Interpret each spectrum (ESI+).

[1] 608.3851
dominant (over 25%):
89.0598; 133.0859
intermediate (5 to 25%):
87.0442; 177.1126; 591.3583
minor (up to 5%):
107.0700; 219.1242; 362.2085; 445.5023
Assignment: Level 3: C26H54O14 | [M+NH4]+ | HO-PEG13-OH or isomer | OCCOCCOCCOCCOCCOCCOCCOCCOCCOCCOCCOCCOCCO. Retention time: 4.6 min.
Peak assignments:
  177.1126: C8H17O4+
  133.0859: C6H13O3+
  89.0598: C4H9O2+
  87.0442: C4H7O2+

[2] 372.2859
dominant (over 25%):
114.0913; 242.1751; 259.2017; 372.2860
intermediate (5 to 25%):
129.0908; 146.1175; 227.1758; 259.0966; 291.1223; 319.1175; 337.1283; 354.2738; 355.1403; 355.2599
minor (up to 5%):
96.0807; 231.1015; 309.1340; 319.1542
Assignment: Ion C19H38N3O4+, likely [M+H]+ of C19H37N3O4; structure open. Confidence 0.96. Retention time: 4.3 min.
Possible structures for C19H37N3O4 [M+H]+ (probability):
  COC(=O)CCCCCNC(=O)CCCCCNC(=O)CCCCCN (in silico) (0.17)
  not listed (0.83)
Peak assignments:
  372.2860: C19H38N3O4+ precursor
  355.2599: C19H35N2O4+ (NH3 lost)
  259.2017: C13H27N2O3+ (C6H11NO lost)
  242.1751: C13H24NO3+ (C6H14N2O lost)
  227.1758: C12H23N2O2+ (C7H15NO2 lost)
  146.1175: C7H16NO2+
  129.0908: C7H13O2+
  114.0913: C6H12NO+
  96.0807: C6H10N+

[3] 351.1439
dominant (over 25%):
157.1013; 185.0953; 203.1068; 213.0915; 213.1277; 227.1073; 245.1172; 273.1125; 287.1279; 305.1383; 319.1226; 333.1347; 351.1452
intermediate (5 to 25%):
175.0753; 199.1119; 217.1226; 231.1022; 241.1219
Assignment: Ion C18H23O7+, likely [M+H]+ of C18H22O7; structure open. Confidence 0.94. Retention time: 5.3 min.
Peak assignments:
  351.1452: C18H23O7+ precursor
  333.1347: C18H21O6+ (H2O lost)
  305.1383: C17H21O5+ (CH2O2 lost)
  287.1279: C17H19O4+ (CH2O2 + H2O lost)
  273.1125: C16H17O4+ (C2H6O3 lost)
  245.1172: C15H17O3+ (C3H6O4 lost)
  241.1219: C16H17O2+ (C2H6O5 lost)
  231.1022: C14H15O3+ (C4H8O4 lost)
  227.1073: C15H15O2+ (C3H8O5 lost)
  217.1226: C14H17O2+ (C4H6O5 lost)
  213.1277: C15H17O+ (C3H6O6 lost)
  213.0915: C14H13O2+ (C4H10O5 lost)
  203.1068: C13H15O2+ (C5H8O5 lost)
  199.1119: C14H15O+ (C4H8O6 lost)
  175.0753: C11H11O2+ (C7H12O5 lost)
  157.1013: C12H13+ (C6H10O7 lost)

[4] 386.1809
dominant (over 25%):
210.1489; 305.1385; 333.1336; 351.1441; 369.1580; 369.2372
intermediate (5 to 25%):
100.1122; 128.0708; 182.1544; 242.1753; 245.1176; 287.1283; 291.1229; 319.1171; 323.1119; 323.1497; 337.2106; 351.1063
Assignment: Composition C18H28NO8+; not identified further. Confidence 1.00. Retention time: 4.8 min.
Peak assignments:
  351.1441: C18H23O7+ (H2O + NH3 lost)
  333.1336: C18H21O6+ (2 H2O + NH3 lost)
  323.1497: C17H23O6+ (CH5NO2 lost)
  323.1119: C16H19O7+ (C2H9NO lost)
  319.1171: C17H19O6+ (CH9NO2 lost)
  305.1385: C17H21O5+ (CH7NO3 lost)
  291.1229: C16H19O5+ (C2H9NO3 lost)
  287.1283: C17H19O4+ (CH9NO4 lost)
  245.1176: C15H17O3+ (C3H11NO5 lost)
  242.1753: C13H24NO3+ (C5H4O5 lost)
  210.1489: C12H20NO2+ (C6H8O6 lost)
  182.1544: C11H20NO+

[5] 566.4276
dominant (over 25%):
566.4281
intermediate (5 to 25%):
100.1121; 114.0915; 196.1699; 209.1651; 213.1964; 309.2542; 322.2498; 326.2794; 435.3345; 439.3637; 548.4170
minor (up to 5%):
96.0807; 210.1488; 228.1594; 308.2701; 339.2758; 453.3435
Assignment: Ion C30H56N5O5+, likely [M+H]+ of C30H55N5O5; structure open. Class: Lactams. Confidence 0.95. Retention time: 5.0 min.
Peak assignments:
  566.4281: C30H56N5O5+ precursor
  548.4170: C30H54N5O4+ (H2O lost)
  453.3435: C24H45N4O4+ (C6H11NO lost)
  439.3637: C24H47N4O3+ (C6H9NO2 lost)
  339.2758: C18H35N4O2+
  322.2498: C18H32N3O2+
  309.2542: C18H33N2O2+
  308.2701: C18H34N3O+
  228.1594: C12H22NO3+
  213.1964: C12H25N2O+
  210.1488: C12H20NO2+
  209.1651: C12H21N2O+
  196.1699: C12H22NO+
  114.0915: C6H12NO+
  100.1121: C6H14N+
  96.0807: C6H10N+

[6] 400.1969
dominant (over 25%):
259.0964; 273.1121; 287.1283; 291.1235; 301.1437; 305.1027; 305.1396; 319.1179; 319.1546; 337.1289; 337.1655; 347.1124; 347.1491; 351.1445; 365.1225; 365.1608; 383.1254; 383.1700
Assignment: Ion C19H30NO8+, likely [M+NH4]+ of C19H26O8; structure open. Confidence 0.91. Retention time: 5.1 min.
Peak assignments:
  383.1700: C19H27O8+ (NH3 lost)
  365.1608: C19H25O7+ (H2O + NH3 lost)
  351.1445: C18H23O7+ (CH7NO lost)
  347.1491: C19H23O6+ (2 H2O + NH3 lost)
  337.1655: C18H25O6+ (CH5NO2 lost)
  337.1289: C17H21O7+ (C2H9NO lost)
  319.1546: C18H23O5+ (CH7NO3 lost)
  319.1179: C17H19O6+ (C2H11NO2 lost)
  305.1396: C17H21O5+ (C2H9NO3 lost)
  305.1027: C16H17O6+ (C3H13NO2 lost)
  301.1437: C18H21O4+ (CH9NO4 lost)
  291.1235: C16H19O5+ (C3H11NO3 lost)
  287.1283: C17H19O4+ (C2H11NO4 lost)
  273.1121: C16H17O4+ (C3H13NO4 lost)

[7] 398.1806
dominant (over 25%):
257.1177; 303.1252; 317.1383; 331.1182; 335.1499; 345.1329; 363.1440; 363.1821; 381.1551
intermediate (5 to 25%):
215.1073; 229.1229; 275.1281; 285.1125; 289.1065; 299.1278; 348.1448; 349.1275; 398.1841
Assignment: Composition C19H28NO8+; not identified further. Confidence 1.00. Retention time: 5.3 min.
Peak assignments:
  398.1841: C19H28NO8+ precursor
  381.1551: C19H25O8+ (NH3 lost)
  363.1440: C19H23O7+ (H2O + NH3 lost)
  349.1275: C18H21O7+ (CH7NO lost)
  348.1448: C18H22NO6+ (CH6O2 lost)
  345.1329: C19H21O6+ (2 H2O + NH3 lost)
  335.1499: C18H23O6+ (CH5NO2 lost)
  331.1182: C18H19O6+ (CH9NO2 lost)
  317.1383: C18H21O5+ (CH7NO3 lost)
  299.1278: C18H19O4+ (CH9NO4 lost)
  289.1065: C16H17O5+ (C3H11NO3 lost)
  285.1125: C17H17O4+ (C2H11NO4 lost)
  275.1281: C16H19O4+ (C3H9NO4 lost)
  257.1177: C16H17O3+ (C3H11NO5 lost)
  229.1229: C15H17O2+ (C4H11NO6 lost)
  215.1073: C14H15O2+ (C5H13NO6 lost)

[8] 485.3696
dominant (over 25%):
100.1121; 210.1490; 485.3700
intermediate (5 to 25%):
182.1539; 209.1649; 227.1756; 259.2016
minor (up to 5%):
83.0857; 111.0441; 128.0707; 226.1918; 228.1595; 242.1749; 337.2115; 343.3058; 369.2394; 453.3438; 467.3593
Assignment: Ion C25H49N4O5+, likely [M+H]+ of C25H48N4O5; structure open. Confidence 1.00. Retention time: 4.7 min.
Peak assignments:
  485.3700: C25H49N4O5+ precursor
  467.3593: C25H47N4O4+ (H2O lost)
  453.3438: C24H45N4O4+ (CH4O lost)
  369.2394: C19H33N2O5+ (C6H16N2 lost)
  259.2016: C13H27N2O3+
  242.1749: C13H24NO3+
  228.1595: C12H22NO3+
  227.1756: C12H23N2O2+
  226.1918: C12H24N3O+
  210.1490: C12H20NO2+
  209.1649: C12H21N2O+
  182.1539: C11H20NO+
  128.0707: C6H10NO2+
  111.0441: C6H7O2+
  100.1121: C6H14N+
  83.0857: C6H11+

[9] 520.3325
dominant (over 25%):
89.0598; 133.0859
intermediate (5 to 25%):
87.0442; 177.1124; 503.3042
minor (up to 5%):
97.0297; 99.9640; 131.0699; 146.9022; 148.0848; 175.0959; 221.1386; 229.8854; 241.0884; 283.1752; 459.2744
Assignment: [M+NH4]+, C22H46O12, OCCOCCOCCOCCOCCOCCOCCOCCOCCOCCOCCO, undecaethylene glycol [level 2] Regioisomers cannot be ruled out by MS2. Retention time: 4.3 min.
Peak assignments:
  221.1386: C10H21O5+
  177.1124: C8H17O4+
  175.0959: C8H15O4+
  133.0859: C6H13O3+
  131.0699: C6H11O3+
  89.0598: C4H9O2+
  87.0442: C4H7O2+

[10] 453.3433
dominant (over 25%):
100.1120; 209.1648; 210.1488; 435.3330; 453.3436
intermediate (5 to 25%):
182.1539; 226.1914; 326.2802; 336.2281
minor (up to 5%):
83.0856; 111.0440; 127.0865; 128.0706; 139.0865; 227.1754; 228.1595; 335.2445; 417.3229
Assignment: Composition C24H45N4O4+; not identified further. Confidence 1.00. Retention time: 4.7 min.
Peak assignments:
  453.3436: C24H45N4O4+ precursor
  435.3330: C24H43N4O3+ (H2O lost)
  417.3229: C24H41N4O2+ (2 H2O lost)
  336.2281: C18H30N3O3+ (C6H15NO lost)
  335.2445: C18H31N4O2+ (C6H14O2 lost)
  326.2802: C18H36N3O2+ (C6H9NO2 lost)
  228.1595: C12H22NO3+
  227.1754: C12H23N2O2+
  226.1914: C12H24N3O+
  210.1488: C12H20NO2+
  209.1648: C12H21N2O+
  182.1539: C11H20NO+
  139.0865: C7H11N2O+
  128.0706: C6H10NO2+
  127.0865: C6H11N2O+
  111.0440: C6H7O2+
  100.1120: C6H14N+
  83.0856: C6H11+

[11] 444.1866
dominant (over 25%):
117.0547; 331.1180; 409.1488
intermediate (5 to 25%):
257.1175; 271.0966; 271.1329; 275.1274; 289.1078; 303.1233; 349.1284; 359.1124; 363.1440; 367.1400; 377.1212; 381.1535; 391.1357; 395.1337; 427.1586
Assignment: Ion C20H30NO10+, likely [M+NH4]+ of C20H26O10; structure open. Confidence 0.98. Retention time: 5.3 min.
Peak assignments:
  409.1488: C20H25O9+ (H2O + NH3 lost)
  395.1337: C19H23O9+ (CH7NO lost)
  381.1535: C19H25O8+ (CH5NO2 lost)
  367.1400: C18H23O8+ (C2H7NO2 lost)
  363.1440: C19H23O7+ (CH7NO3 lost)
  359.1124: C19H19O7+ (CH11NO3 lost)
  349.1284: C18H21O7+ (C2H9NO3 lost)
  331.1180: C18H19O6+ (C2H11NO4 lost)
  303.1233: C17H19O5+ (C3H11NO5 lost)
  275.1274: C16H19O4+ (C4H11NO6 lost)
  271.1329: C17H19O3+ (C3H11NO7 lost)
  117.0547: C5H9O3+

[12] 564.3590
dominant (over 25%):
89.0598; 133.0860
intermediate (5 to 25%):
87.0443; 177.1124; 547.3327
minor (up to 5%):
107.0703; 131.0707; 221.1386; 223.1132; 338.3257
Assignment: C24H50O13, [M+NH4]+: dodecaethylene glycol or an isomer (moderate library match). OCCOCCOCCOCCOCCOCCOCCOCCOCCOCCOCCOCCO. Retention time: 4.5 min.
Peak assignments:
  547.3327: C24H51O13+ (NH3 lost)
  221.1386: C10H21O5+
  177.1124: C8H17O4+
  133.0860: C6H13O3+
  131.0707: C6H11O3+
  89.0598: C4H9O2+
  87.0443: C4H7O2+

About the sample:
Source given for the study: environmental samples
Mass spectrometer: Q Exactive
Preparation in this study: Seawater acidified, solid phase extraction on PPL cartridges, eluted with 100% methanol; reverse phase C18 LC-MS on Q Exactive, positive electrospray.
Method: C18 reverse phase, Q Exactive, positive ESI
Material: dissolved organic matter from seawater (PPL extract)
Extract: solid phase extraction (PPL), methanol
Dataset: Lab ETNP 2017 and 2018
